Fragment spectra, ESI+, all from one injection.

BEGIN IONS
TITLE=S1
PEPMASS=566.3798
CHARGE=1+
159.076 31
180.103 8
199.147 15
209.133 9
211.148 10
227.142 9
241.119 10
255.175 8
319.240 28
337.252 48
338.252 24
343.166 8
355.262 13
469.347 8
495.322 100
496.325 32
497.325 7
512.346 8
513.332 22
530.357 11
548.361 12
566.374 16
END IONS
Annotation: [M+H]+, C30H51N3O7, O=C(O)C(CCCNC(N)=O)NC(=O)CCC(C)C1CCC2C3C(O)CC4CC(O)CCC4(C)C3CC(O)C12C, Citrulline-CA [level 2]. Elutes at 366 s.
Annotated peaks: m/z 159.076 C6H11N2O3+ from *C(CCCNC(N)=O)C(=O)O | m/z 199.147 C15H19+ | m/z 209.133 C16H17+ | m/z 211.148 C16H19+ | m/z 227.142 C16H19O+ | m/z 255.175 C18H23O+ | m/z 355.262 C24H35O2+ | m/z 469.347 C27H49O6+ (C3H3N3O lost) | m/z 495.322 C30H43N2O4+ (H9NO3 lost) | m/z 512.346 C30H46N3O4+ (3 H2O lost) | m/z 513.332 C30H45N2O5+ (2 H2O + NH3 lost) | m/z 530.357 C30H48N3O5+ (2 H2O lost) | m/z 566.374 C30H52N3O7+ precursor

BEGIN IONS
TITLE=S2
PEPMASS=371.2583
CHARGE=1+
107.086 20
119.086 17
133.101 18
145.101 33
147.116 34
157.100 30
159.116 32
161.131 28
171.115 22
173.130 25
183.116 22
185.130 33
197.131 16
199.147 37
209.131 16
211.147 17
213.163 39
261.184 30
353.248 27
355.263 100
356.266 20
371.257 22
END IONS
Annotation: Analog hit: 6a,12a-Dihydroxylithocholic acid | CC(CCC(=O)O)C1CCC2C3CC(O)C4CC(O)CCC4(C)C3CC(O)C12C | [M+H-2H2O]+ | delta -2.0157 | -H2. Ion formula C24H35O3+. The formula is firmer than the structure. Elutes at 370 s.
Annotated peaks: m/z 107.086 C8H11+ | m/z 119.086 C9H11+ | m/z 133.101 C10H13+ | m/z 145.101 C11H13+ | m/z 147.116 C11H15+ | m/z 157.100 C12H13+ | m/z 159.116 C12H15+ | m/z 161.131 C12H17+ | m/z 171.115 C13H15+ | m/z 183.116 C14H15+ (C10H20O3 lost) | m/z 185.130 C14H17+ (C10H18O3 lost) | m/z 197.131 C15H17+ (C9H18O3 lost) | m/z 199.147 C15H19+ (C9H16O3 lost) | m/z 209.131 C16H17+ (C8H18O3 lost) | m/z 211.147 C16H19+ (C8H16O3 lost) | m/z 213.163 C16H21+ (C8H14O3 lost) | m/z 261.184 C17H25O2+ (C7H10O lost) | m/z 353.248 C24H33O2+ (H2O lost) | m/z 371.257 C24H35O3+ precursor

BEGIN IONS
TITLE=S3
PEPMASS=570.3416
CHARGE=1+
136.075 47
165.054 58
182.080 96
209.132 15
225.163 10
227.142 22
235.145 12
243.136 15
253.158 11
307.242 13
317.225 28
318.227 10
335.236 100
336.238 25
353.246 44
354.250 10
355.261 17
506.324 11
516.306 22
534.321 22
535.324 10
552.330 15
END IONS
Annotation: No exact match. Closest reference: Tyr-aMCA, CC(CCC(=O)NC(Cc1ccc(O)cc1)C(=O)O)C1CCC2C3C(O)C(O)C4CC(O)CCC4(C)C3CCC12C ([M+H]+ 572.3582), shifted by -2.0157 (-H2). Ion C33H48NO7+, neutral C33H47NO7. The formula is firmer than the structure. Elutes at 382 s.
Annotated peaks: m/z 136.075 C8H10NO+ | m/z 165.054 C9H9O3+ | m/z 182.080 C9H12NO3+ | m/z 209.132 C16H17+ | m/z 225.163 C17H21+ | m/z 227.142 C16H19O+ | m/z 235.145 C18H19+ | m/z 253.158 C18H21O+ | m/z 307.242 C23H31+ | m/z 317.225 C24H29+ | m/z 335.236 C24H31O+ | m/z 353.246 C24H33O2+ | m/z 355.261 C24H35O2+ | m/z 516.306 C33H42NO4+ (3 H2O lost) | m/z 534.321 C33H44NO5+ (2 H2O lost)

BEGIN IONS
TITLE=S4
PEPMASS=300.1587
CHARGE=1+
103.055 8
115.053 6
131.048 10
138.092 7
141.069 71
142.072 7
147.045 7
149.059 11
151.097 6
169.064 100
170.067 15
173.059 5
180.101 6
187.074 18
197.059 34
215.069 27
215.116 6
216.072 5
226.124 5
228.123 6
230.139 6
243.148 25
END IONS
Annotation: Composition C18H22NO3+; not identified further. (p = 1.00). Elutes at 385 s.
Annotated peaks: m/z 103.055 C8H7+ (C10H15NO3 lost) | m/z 115.053 C9H7+ (C9H15NO3 lost) | m/z 131.048 C9H7O+ (C9H15NO2 lost) | m/z 138.092 C8H12NO+ (C10H10O2 lost) | m/z 141.069 C11H9+ (C7H13NO3 lost) | m/z 147.045 C9H7O2+ (C9H15NO lost) | m/z 149.059 C9H9O2+ (C9H13NO lost) | m/z 169.064 C12H9O+ (C6H13NO2 lost) | m/z 173.059 C11H9O2+ (C7H13NO lost) | m/z 180.101 C10H14NO2+ (C8H8O lost) | m/z 187.074 C12H11O2+ (C6H11NO lost) | m/z 197.059 C13H9O2+ (C5H13NO lost) | m/z 215.069 C13H11O3+ (C5H11N lost)

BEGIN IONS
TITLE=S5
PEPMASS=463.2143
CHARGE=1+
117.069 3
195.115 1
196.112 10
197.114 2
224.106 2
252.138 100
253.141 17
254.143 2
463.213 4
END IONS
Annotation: Best structure, with high confidence: desmethyl loperamide, CNC(=O)C(CCN1CCC(O)(c2ccc(Cl)cc2)CC1)(c1ccccc1)c1ccccc1 (C28H31ClN2O2, [M+H]+). (p = 0.99). Elutes at 386 s.
Ranked candidates for C28H31ClN2O2 [M+H]+: 0.99 desmethyl loperamide, CNC(=O)C(CCN1CCC(O)(c2ccc(Cl)cc2)CC1)(c1ccccc1)c1ccccc1 | 0.01 something else
Annotated peaks: m/z 196.112 C14H14N+ | m/z 252.138 C17H18NO+ from *CCC(C(=O)NC)(c1ccccc1)c1ccccc1 | m/z 463.213 C28H32ClN2O2+ precursor

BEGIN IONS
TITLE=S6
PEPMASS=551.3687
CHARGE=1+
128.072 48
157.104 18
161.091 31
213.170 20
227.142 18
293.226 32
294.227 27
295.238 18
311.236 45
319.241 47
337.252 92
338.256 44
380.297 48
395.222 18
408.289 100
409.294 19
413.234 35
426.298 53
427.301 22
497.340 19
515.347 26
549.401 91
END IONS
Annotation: Composition C30H51N2O7+; not identified further. (p = 0.96). Elutes at 390 s.
Ranked candidates for C30H50N2O7 [M+H]+: 0.21 CC(CCC(=O)NCCC(=O)NCCC(=O)O)C1CCC2C3C(O)CC4CC(O)CCC4(C)C3CC(O)C12C | 0.06 CCOC(=O)CNC(=O)CNC(=O)CCC(C)C1CCC2C3C(O)CC4CC(O)CCC4(C)C3CC(O)C12C (in silico) | 0.06 COC(=O)CCC(C)C1CCC2C3C(O)CC4CC(NC(=O)C(N)CCC(=O)O)CCC4(C)C3CC(O)C12C | 0.05 CC(CCC(=O)NC(CCCCN=O)C(=O)O)C1CCC2C3C(O)CC4CC(O)CCC4(C)C3CC(O)C12C | 0.62 something else
Annotated peaks: m/z 128.072 C6H10NO2+ | m/z 161.091 C6H13N2O3+ | m/z 227.142 C16H19O+ | m/z 293.226 C22H29+ | m/z 294.227 C14H32NO5+ | m/z 295.238 C17H31N2O2+ | m/z 311.236 C22H31O+ | m/z 380.297 C19H42NO6+ (C11H9NO lost) | m/z 408.289 C27H38NO2+ (C3H13NO5 lost) | m/z 426.298 C27H40NO3+ (C3H11NO4 lost) | m/z 515.347 C30H47N2O5+ (2 H2O lost)

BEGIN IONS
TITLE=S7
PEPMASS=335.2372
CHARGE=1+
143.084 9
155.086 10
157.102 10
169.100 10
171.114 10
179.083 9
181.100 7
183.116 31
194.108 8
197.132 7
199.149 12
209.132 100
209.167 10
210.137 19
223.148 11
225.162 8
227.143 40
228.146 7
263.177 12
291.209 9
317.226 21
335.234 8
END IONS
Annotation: Composition C24H31O+; not identified further. May be an in-source fragment. (p = 0.90). Elutes at 394 s.
Annotated peaks: m/z 143.084 C11H11+ (C13H20O lost) | m/z 155.086 C12H11+ (C12H20O lost) | m/z 157.102 C12H13+ (C12H18O lost) | m/z 169.100 C13H13+ (C11H18O lost) | m/z 179.083 C14H11+ (C10H20O lost) | m/z 181.100 C14H13+ (C10H18O lost) | m/z 183.116 C14H15+ (C10H16O lost) | m/z 197.132 C15H17+ (C9H14O lost) | m/z 199.149 C15H19+ (C9H12O lost) | m/z 209.132 C16H17+ (C8H14O lost) | m/z 223.148 C17H19+ (C7H12O lost) | m/z 225.162 C17H21+ (C7H10O lost) | m/z 227.143 C16H19O+ (C8H12 lost) | m/z 263.177 C20H23+ (C4H8O lost) | m/z 291.209 C22H27+ (C2H4O lost) | m/z 317.226 C24H29+ (H2O lost) | m/z 335.234 C24H31O+ precursor

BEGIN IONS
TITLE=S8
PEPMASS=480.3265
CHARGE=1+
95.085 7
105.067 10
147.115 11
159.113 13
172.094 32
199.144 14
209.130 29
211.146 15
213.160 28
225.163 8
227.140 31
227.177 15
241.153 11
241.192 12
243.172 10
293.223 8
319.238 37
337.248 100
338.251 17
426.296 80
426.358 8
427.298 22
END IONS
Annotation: Ala-CA, CC(NC(=O)CCC(C)C1CCC2C3C(O)CC4CC(O)CCC4(C)C3CC(O)C12C)C(=O)O or a close isomer (C27H45NO6, [M+H]+). Class: Steroids and steroid derivatives. (p = 0.91). Elutes at 400 s.
Ranked candidates for C27H45NO6 [M+H]+: 0.17 Ala-CA, CC(NC(=O)CCC(C)C1CCC2C3C(O)CC4CC(O)CCC4(C)C3CC(O)C12C)C(=O)O | 0.03 CC(CCC(=O)NCCC(=O)O)C1CCC2C3C(O)CC4CC(O)CCC4(C)C3CC(O)C12C | 0.80 something else
Annotated peaks: m/z 95.085 C7H11+ | m/z 209.130 C16H17+ | m/z 211.146 C16H19+ | m/z 225.163 C17H21+ | m/z 227.140 C16H19O+ | m/z 227.177 C17H23+ | m/z 243.172 C17H23O+ | m/z 319.238 C24H31+ (C3H15NO6 lost)

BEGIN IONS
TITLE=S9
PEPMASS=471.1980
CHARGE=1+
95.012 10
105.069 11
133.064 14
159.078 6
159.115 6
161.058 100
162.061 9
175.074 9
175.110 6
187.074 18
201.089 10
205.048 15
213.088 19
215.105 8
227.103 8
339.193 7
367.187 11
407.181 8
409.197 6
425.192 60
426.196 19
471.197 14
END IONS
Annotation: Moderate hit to Limonin, CC1(C)OC2CC(=O)OCC23C1CC(=O)C1(C)C3CCC2(C)C(c3ccoc3)OC(=O)C3OC321; C26H30O8 as [M+H]+. The formula is firmer than the structure. Belongs to Lipids and lipid-like molecules > Prenol lipids. Elutes at 406 s.
Annotated peaks: m/z 95.012 C5H3O2+ | m/z 105.069 C8H9+ | m/z 133.064 C9H9O+ | m/z 161.058 C10H9O2+ | m/z 175.074 C11H11O2+ | m/z 187.074 C12H11O2+ | m/z 201.089 C13H13O2+ | m/z 205.048 C11H9O4+ | m/z 213.088 C14H13O2+ | m/z 215.105 C14H15O2+ | m/z 339.193 C22H27O3+ (C4H4O5 lost) | m/z 367.187 C23H27O4+ (C3H4O4 lost) | m/z 407.181 C25H27O5+ (CH2O2 + H2O lost) | m/z 409.197 C25H29O5+ (CH2O3 lost) | m/z 425.192 C25H29O6+ (CH2O2 lost) | m/z 471.197 C26H31O8+ precursor

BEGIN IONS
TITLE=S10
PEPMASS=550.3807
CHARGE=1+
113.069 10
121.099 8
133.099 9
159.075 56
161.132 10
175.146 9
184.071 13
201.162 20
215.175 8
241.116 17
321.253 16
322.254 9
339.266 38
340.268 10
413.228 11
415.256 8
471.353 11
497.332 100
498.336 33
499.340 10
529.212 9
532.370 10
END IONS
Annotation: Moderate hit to Citrulline-UDCA, CC(CCC(=O)NC(CCCNC(N)=O)C(=O)O)C1CCC2C3C(O)CC4CC(O)CCC4(C)C3CCC12C; C30H51N3O6 as [M+H]+. The formula is firmer than the structure. Ambiguous: Citrulline-HDCA (CC(CCC(=O)NC(CCCNC(N)=O)C(=O)O)C1CCC2C3CC(O)C4CC(O)CCC4(C)C3CCC12C) fits too. Elutes at 406 s.
Annotated peaks: m/z 113.069 C5H9N2O+ | m/z 159.075 C6H11N2O3+ | m/z 161.132 C12H17+ | m/z 175.146 C13H19+ | m/z 201.162 C15H21+ | m/z 215.175 C11H23N2O2+ | m/z 241.116 C11H17N2O4+ | m/z 321.253 C19H33N2O2+ | m/z 497.332 C30H45N2O4+ (2 H2O + NH3 lost) | m/z 532.370 C30H50N3O5+ (H2O lost)

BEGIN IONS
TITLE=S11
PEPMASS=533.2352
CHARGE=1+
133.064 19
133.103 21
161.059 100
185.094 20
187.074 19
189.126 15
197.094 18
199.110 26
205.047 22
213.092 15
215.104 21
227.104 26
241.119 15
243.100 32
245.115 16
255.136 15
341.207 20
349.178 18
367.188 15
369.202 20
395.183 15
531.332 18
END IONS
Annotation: Likely formula C28H36O10 ([M+H]+, ion C28H37O10+). (p = 0.90). Elutes at 416 s.
Ranked candidates for C28H36O10 [M+H]+: 0.33 Nomilinic acid, CC(=O)OC(CC(=O)O)C1(C)C(C(C)(C)O)CC(=O)C2(C)C1CCC1(C)C(c3ccoc3)OC(=O)C3OC312 | 0.06 CC(=O)OC(C)(C)C1C(=O)CC2(C)C(CCC3(C)C(c4ccoc4)OC(=O)C4OC432)C1(C)C(O)CC(=O)O | 0.05 CC(=O)OC1CC2C(C)(C)OC(=O)CC(O)C2(C)C2C(O)CC3(C)C(c4ccoc4)OC(=O)C4OC43C12C | 0.56 something else
Annotated peaks: m/z 133.064 C9H9O+ | m/z 161.059 C10H9O2+ | m/z 187.074 C12H11O2+ | m/z 189.126 C13H17O+ | m/z 197.094 C14H13O+ | m/z 199.110 C14H15O+ | m/z 205.047 C11H9O4+ | m/z 213.092 C14H13O2+ | m/z 227.104 C15H15O2+ | m/z 241.119 C16H17O2+ | m/z 243.100 C15H15O3+ | m/z 245.115 C15H17O3+ | m/z 255.136 C17H19O2+ | m/z 341.207 C22H29O3+ (C6H8O7 lost) | m/z 349.178 C23H25O3+ (C5H12O7 lost) | m/z 367.188 C23H27O4+ (C5H10O6 lost) | m/z 369.202 C23H29O4+ (C5H8O6 lost) | m/z 395.183 C24H27O5+ (C4H10O5 lost)

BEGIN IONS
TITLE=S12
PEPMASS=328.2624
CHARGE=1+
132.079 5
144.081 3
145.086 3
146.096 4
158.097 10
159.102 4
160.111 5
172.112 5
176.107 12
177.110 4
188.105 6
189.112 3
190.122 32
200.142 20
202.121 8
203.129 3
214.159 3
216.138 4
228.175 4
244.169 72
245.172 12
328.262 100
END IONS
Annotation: Composition C22H34NO+; not identified further. (p = 0.99). Elutes at 433 s.
Annotated peaks: m/z 132.079 C9H10N+ (C13H24O lost) | m/z 144.081 C10H10N+ (C12H24O lost) | m/z 146.096 C10H12N+ (C12H22O lost) | m/z 158.097 C11H12N+ (C11H22O lost) | m/z 160.111 C11H14N+ (C11H20O lost) | m/z 172.112 C12H14N+ (C10H20O lost) | m/z 176.107 C11H14NO+ (C11H20 lost) | m/z 188.105 C12H14NO+ (C10H20 lost) | m/z 190.122 C12H16NO+ (C10H18 lost) | m/z 200.142 C14H18N+ (C8H16O lost) | m/z 202.121 C13H16NO+ (C9H18 lost) | m/z 216.138 C14H18NO+ (C8H16 lost) | m/z 228.175 C16H22N+ (C6H12O lost) | m/z 244.169 C16H22NO+ (C6H12 lost) | m/z 328.262 C22H34NO+ precursor

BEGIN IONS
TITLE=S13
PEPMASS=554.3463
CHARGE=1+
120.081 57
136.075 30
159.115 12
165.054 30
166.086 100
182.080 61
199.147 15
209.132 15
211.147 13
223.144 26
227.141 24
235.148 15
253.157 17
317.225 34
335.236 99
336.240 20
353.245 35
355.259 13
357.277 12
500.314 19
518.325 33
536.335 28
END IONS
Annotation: Likely formula C33H47NO6 ([M+H]+, ion C33H48NO6+). Class: Steroids and steroid derivatives. (p = 0.84). Elutes at 436 s.
Ranked candidates for C33H47NO6 [M+H]+: 0.20 CC(CCC(=O)NC(Cc1ccccc1)C(=O)O)C1CCC2C3C(=O)CC4CC(O)CCC4(C)C3CC(O)C12C (in silico) | 0.80 something else
Annotated peaks: m/z 120.081 C8H10N+ | m/z 136.075 C8H10NO+ | m/z 159.115 C12H15+ | m/z 165.054 C9H9O3+ | m/z 166.086 C9H12NO2+ | m/z 182.080 C9H12NO3+ | m/z 199.147 C15H19+ | m/z 209.132 C16H17+ | m/z 211.147 C16H19+ | m/z 227.141 C16H19O+ | m/z 235.148 C18H19+ | m/z 253.157 C18H21O+ | m/z 317.225 C24H29+ | m/z 335.236 C24H31O+ | m/z 353.245 C24H33O2+ | m/z 355.259 C24H35O2+ (C9H13NO4 lost) | m/z 357.277 C24H37O2+ (C9H11NO4 lost) | m/z 500.314 C33H42NO3+ (3 H2O lost) | m/z 518.325 C33H44NO4+ (2 H2O lost) | m/z 536.335 C33H46NO5+ (H2O lost)

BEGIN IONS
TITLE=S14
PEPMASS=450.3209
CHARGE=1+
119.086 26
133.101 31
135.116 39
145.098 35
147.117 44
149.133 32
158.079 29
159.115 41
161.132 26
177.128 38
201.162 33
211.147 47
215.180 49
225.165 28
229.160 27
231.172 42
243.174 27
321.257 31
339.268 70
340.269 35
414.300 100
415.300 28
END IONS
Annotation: C26H43NO5, [M+H]+: glycodeoxycholic acid or an isomer (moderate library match). OC1CCC2(C)C(CCC3C2CC(O)C2(C)C(C(C)CCC(=O)NCC(=O)O)CCC32)C1. (Lipids and lipid-like molecules / Steroids and steroid derivatives). Elutes at 444 s.
Annotated peaks: m/z 119.086 C9H11+ | m/z 133.101 C10H13+ | m/z 135.116 C10H15+ | m/z 147.117 C11H15+ | m/z 149.133 C11H17+ | m/z 158.079 C7H12NO3+ | m/z 159.115 C12H15+ | m/z 161.132 C12H17+ | m/z 177.128 C12H17O+ | m/z 201.162 C15H21+ | m/z 211.147 C16H19+ | m/z 215.180 C16H23+ | m/z 231.172 C16H23O+ | m/z 243.174 C17H23O+ | m/z 321.257 C24H33+ (C2H11NO5 lost) | m/z 339.268 C24H35O+ (C2H9NO4 lost) | m/z 414.300 C26H40NO3+ (2 H2O lost)

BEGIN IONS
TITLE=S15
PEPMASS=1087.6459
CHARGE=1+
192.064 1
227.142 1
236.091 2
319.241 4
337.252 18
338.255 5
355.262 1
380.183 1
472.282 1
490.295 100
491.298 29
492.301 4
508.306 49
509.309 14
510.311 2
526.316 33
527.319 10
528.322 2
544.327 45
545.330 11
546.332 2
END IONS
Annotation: Composition C62H91N2O14+; not identified further. (p = 0.92). Elutes at 450 s.
Annotated peaks: m/z 337.252 C24H33O+

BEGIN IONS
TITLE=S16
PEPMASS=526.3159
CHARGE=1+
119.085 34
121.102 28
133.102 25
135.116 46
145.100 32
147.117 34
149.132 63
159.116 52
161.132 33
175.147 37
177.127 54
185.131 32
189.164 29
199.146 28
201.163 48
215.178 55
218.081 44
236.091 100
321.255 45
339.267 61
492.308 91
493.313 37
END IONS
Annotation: Composition C31H44NO6+; not identified further. Another ion of the same compound would help confirm this. (p = 0.94). Elutes at 456 s.
Annotated peaks: m/z 119.085 C9H11+ | m/z 121.102 C9H13+ | m/z 133.102 C10H13+ | m/z 135.116 C10H15+ | m/z 145.100 C11H13+ | m/z 147.117 C11H15+ | m/z 149.132 C11H17+ | m/z 159.116 C12H15+ | m/z 161.132 C12H17+ | m/z 175.147 C13H19+ | m/z 177.127 C12H17O+ | m/z 185.131 C14H17+ | m/z 189.164 C14H21+ | m/z 199.146 C15H19+ | m/z 201.163 C15H21+ | m/z 215.178 C16H23+ | m/z 218.081 C12H12NO3+ | m/z 236.091 C12H14NO4+ | m/z 321.255 C24H33+ | m/z 339.267 C24H35O+ (C7H9NO5 lost)

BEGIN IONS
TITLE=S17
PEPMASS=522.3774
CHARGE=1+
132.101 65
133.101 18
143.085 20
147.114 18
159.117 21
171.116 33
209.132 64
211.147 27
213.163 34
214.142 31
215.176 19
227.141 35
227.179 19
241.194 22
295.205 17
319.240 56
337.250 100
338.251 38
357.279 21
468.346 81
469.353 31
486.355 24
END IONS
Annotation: Level 3: C30H51NO6 | [M+H]+ | Leucocholic acid or isomer | C1(O)CC2CC(O)CCC2(C)C2CC(O)C3(C)C(C(C)CCC(=O)NC(CC(C)C)C(=O)O)CCC3C12. Elutes at 456 s.
Annotated peaks: m/z 132.101 C6H14NO2+ | m/z 159.117 C12H15+ | m/z 171.116 C13H15+ | m/z 209.132 C16H17+ | m/z 211.147 C16H19+ | m/z 213.163 C16H21+ | m/z 214.142 C11H20NO3+ | m/z 227.141 C16H19O+ | m/z 227.179 C17H23+ | m/z 241.194 C18H25+ | m/z 468.346 C30H46NO3+ (3 H2O lost) | m/z 469.353 C27H49O6+ (C3H3N lost) | m/z 486.355 C30H48NO4+ (2 H2O lost)

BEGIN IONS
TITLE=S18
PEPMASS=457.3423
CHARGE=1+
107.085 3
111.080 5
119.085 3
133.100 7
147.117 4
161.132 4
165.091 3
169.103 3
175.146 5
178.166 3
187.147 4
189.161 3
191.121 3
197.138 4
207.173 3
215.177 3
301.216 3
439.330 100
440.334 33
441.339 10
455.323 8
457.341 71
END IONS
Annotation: Best ion formula, uncertain: C28H45N2O3+. (p = 0.80). Elutes at 457 s.
Annotated peaks: m/z 111.080 C7H11O+ | m/z 133.100 C10H13+ | m/z 175.146 C13H19+ | m/z 439.330 C28H43N2O2+ (H2O lost) | m/z 457.341 C28H45N2O3+ precursor

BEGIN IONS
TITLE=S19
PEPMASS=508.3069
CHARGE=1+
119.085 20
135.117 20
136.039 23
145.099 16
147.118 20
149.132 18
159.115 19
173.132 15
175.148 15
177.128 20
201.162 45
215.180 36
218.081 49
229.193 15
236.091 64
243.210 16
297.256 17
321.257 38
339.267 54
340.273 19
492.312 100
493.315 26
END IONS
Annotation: Precursor ion composition C28H46NO5S+; no structure assigned. Elutes at 486 s.
Annotated peaks: m/z 119.085 C9H11+ | m/z 135.117 C10H15+ | m/z 136.039 C7H6NO2+ | m/z 145.099 C11H13+ | m/z 147.118 C11H15+ | m/z 149.132 C11H17+ | m/z 159.115 C12H15+ | m/z 173.132 C13H17+ | m/z 175.148 C13H19+ | m/z 177.128 C12H17O+ | m/z 201.162 C15H21+ | m/z 218.081 C12H12NO3+ | m/z 229.193 C17H25+ | m/z 236.091 C12H14NO4+ | m/z 243.210 C18H27+ | m/z 297.256 C22H33+

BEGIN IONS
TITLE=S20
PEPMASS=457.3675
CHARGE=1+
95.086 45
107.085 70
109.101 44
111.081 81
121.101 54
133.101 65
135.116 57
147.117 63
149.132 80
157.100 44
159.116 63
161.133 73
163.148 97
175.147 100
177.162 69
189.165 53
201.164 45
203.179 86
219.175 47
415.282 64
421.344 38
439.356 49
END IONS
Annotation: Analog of Soyaspongenol C (CC1(C)C=CC2(C)CCC3(C)C(=CCC4C5(C)CCC(O)C(C)(CO)C5CCC43C)C2C1); mass difference +15.9949, +O. So [M+H]+ of C30H48O3. The link is tentative. Elutes at 497 s.
Annotated peaks: m/z 95.086 C7H11+ | m/z 107.085 C8H11+ | m/z 109.101 C8H13+ | m/z 111.081 C7H11O+ | m/z 121.101 C9H13+ | m/z 133.101 C10H13+ | m/z 135.116 C10H15+ | m/z 147.117 C11H15+ | m/z 149.132 C11H17+ | m/z 159.116 C12H15+ | m/z 161.133 C12H17+ | m/z 163.148 C12H19+ | m/z 175.147 C13H19+ | m/z 177.162 C13H21+ | m/z 201.164 C15H21+ | m/z 203.179 C15H23+ | m/z 219.175 C15H23O+ | m/z 439.356 C30H47O2+ (H2O lost)

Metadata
The study covers: Homo sapiens, Rattus norvegicus
MS platform: maXis
Preparation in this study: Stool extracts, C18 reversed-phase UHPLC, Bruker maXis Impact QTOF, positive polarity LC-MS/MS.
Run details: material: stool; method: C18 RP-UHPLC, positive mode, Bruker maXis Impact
Title: Global Stool Dataset - C18-LC-MS/MS Positive polarity
